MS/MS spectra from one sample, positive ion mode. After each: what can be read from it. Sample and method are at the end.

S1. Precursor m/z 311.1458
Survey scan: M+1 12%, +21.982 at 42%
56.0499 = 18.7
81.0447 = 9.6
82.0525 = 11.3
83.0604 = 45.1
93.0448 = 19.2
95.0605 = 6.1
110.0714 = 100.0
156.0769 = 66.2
Composition C12H19N6O4+; not identified further. RT = 16.2 min CE 53.
Annotated peaks: 56.0499 C3H6N+; 81.0447 C4H5N2+; 83.0604 C4H7N2+; 93.0448 C5H5N2+; 95.0605 C5H7N2+; 110.0714 C5H8N3+; 156.0769 C6H10N3O2+

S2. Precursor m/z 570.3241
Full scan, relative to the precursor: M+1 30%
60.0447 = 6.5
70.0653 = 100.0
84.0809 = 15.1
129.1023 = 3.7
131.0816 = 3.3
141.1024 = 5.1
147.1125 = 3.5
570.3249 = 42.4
Composition C25H44N7O8+; not identified further. RT = 16.8 min CE 53.
Annotated peaks: 60.0447 C2H6NO+; 70.0653 C4H8N+; 84.0809 C5H10N+; 141.1024 C7H13N2O+; 570.3249 precursor

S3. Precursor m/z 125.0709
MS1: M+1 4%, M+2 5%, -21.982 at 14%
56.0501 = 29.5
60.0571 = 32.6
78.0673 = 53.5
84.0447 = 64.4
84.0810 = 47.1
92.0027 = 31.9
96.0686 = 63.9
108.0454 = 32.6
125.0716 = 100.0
Composition C6H9N2O+; not identified further. RT = 16.9 min CE 53.
Annotated peaks: 56.0501 C3H6N+ loss of C3H3NO; 84.0447 C4H6NO+ loss of C2H3N; 108.0454 C6H6NO+ loss of NH3; 125.0716 precursor

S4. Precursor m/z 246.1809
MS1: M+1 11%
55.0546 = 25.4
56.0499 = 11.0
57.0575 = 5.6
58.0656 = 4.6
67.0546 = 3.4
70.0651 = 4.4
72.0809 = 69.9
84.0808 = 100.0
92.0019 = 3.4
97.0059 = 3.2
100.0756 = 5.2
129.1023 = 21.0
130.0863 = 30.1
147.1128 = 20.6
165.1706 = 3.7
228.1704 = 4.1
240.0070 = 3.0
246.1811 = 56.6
Level 3: related to the [M+H]+ ion of Lysyl-Isoleucine, CCC(C)C(NC(=O)C(N)CCCCN)C(=O)O, with -CH2 (-14.0157 Da). So [M+H]+ of C11H23N3O3. The link is tentative. RT = 17.0 min CE 53.
Annotated peaks: 55.0546 C4H7+; 56.0499 C3H6N+; 58.0656 C3H8N+; 70.0651 C4H8N+; 72.0809 C4H10N+; 84.0808 C5H10N+; 100.0756 C5H10NO+; 129.1023 C6H13N2O+; 130.0863 C6H12NO2+; 147.1128 C6H15N2O2+ loss of C5H9NO; 228.1704 C11H22N3O2+ loss of H2O; 246.1811 precursor

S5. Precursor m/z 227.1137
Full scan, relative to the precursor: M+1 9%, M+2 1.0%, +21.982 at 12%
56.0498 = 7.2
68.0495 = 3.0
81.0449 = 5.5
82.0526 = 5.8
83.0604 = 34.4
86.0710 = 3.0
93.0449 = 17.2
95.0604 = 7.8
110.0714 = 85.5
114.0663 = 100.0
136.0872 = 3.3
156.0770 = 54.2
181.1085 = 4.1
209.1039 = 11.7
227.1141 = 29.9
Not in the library, but it fragments like N-Acetyl-L-carnosine (CC(=O)NCCC(=O)NC(Cc1cnc[nH]1)C(=O)O) offset by -42.0106 = -C2H2O. Formula C9H14N4O3, [M+H]+. The link is tentative. RT = 17.1 min CE 53.
Annotated peaks: 56.0498 C3H6N+; 68.0495 C4H6N+; 81.0449 C4H5N2+; 83.0604 C4H7N2+; 93.0449 C5H5N2+; 95.0604 C5H7N2+; 110.0714 C5H8N3+; 114.0663 C4H8N3O+; 156.0770 C6H10N3O2+ loss of C3H5NO; 181.1085 C8H13N4O+ loss of CH2O2; 209.1039 C9H13N4O2+ loss of H2O; 227.1141 precursor

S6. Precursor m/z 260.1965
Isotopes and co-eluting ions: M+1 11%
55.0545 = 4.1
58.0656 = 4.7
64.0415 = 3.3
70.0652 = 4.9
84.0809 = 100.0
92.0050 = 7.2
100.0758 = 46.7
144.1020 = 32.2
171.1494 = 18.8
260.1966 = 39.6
Likely formula C12H25N3O3 ([M+H]+, ion C12H26N3O3+). RT = 17.3 min CE 53.
Annotated peaks: 55.0545 C4H7+; 58.0656 C3H8N+; 70.0652 C4H8N+; 84.0809 C5H10N+; 100.0758 C5H10NO+; 144.1020 C7H14NO2+; 171.1494 C9H19N2O+ loss of C3H7NO2; 260.1966 precursor
Possible structures for C12H25N3O3 [M+H]+ (probability): CC(=O)NCCCNCCCCNCCC(=O)O (in silico) (22%); none of these (78%)

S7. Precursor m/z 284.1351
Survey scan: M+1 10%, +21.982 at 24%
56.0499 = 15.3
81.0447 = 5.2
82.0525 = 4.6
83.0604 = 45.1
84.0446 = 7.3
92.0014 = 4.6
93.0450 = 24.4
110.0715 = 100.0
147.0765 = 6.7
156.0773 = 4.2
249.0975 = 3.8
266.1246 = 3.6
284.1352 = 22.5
Likely formula C11H17N5O4 ([M+H]+, ion C11H18N5O4+). RT = 17.5 min CE 53.
Annotated peaks: 56.0499 C3H6N+; 81.0447 C4H5N2+; 83.0604 C4H7N2+; 84.0446 C4H6NO+; 93.0450 C5H5N2+; 110.0715 C5H8N3+; 147.0765 C5H11N2O3+; 156.0773 C6H10N3O2+; 284.1352 precursor
Possible structures for C11H17N5O4 [M+H]+ (probability): Histidylglutamine, NC(=O)CCC(NC(=O)C(N)Cc1c[nH]cn1)C(=O)O (45%); none of these (55%)

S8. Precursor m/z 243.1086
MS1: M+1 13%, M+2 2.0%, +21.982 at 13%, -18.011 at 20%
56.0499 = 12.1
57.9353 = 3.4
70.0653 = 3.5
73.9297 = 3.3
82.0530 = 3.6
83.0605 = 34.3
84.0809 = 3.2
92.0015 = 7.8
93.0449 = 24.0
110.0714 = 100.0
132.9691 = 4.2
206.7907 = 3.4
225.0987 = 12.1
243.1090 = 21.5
Composition C9H15N4O4+; not identified further. RT = 17.6 min CE 53.
Annotated peaks: 56.0499 C3H6N+; 83.0605 C4H7N2+; 93.0449 C5H5N2+; 110.0714 C5H8N3+; 225.0987 C9H13N4O3+ loss of H2O; 243.1090 precursor

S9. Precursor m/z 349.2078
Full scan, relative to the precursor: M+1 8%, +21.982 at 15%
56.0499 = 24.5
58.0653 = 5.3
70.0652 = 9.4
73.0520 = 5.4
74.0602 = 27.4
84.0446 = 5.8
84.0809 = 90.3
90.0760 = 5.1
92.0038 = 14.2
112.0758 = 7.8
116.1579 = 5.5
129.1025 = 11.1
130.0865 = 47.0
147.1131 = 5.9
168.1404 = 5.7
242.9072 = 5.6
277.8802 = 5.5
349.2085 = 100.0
Likely formula C14H28N4O6 ([M+H]+, ion C14H29N4O6+). RT = 18.1 min CE 53.
Annotated peaks: 56.0499 C3H6N+; 58.0653 C3H8N+; 70.0652 C4H8N+; 74.0602 C3H8NO+; 84.0446 C4H6NO+; 84.0809 C5H10N+; 112.0758 C6H10NO+; 129.1025 C6H13N2O+; 130.0865 C6H12NO2+; 147.1131 C6H15N2O2+; 349.2085 precursor
Possible structures for C14H28N4O6 [M+H]+ (probability): Thr-Thr-Lys, CC(O)C(N)C(=O)NC(C(=O)NC(CCCCN)C(=O)O)C(C)O (47%); Thr-Lys-Thr, CC(O)C(N)C(=O)NC(CCCCN)C(=O)NC(C(=O)O)C(C)O (4%); none of these (49%)

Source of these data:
Species: Mus musculus
Mass spectrometer: Thermo Q Exactive Orbitrap
Treatment: intracerebroventricular leptin
Dose: 3 µg per mouse
Material: duodenum intestinal content
Time: 4 h after injection
This injection: chromatography: HILIC; Merck SeQuant ZIC-HILIC (150 x 2.1 mm, 5 µm); treatment group: Leptin
Study: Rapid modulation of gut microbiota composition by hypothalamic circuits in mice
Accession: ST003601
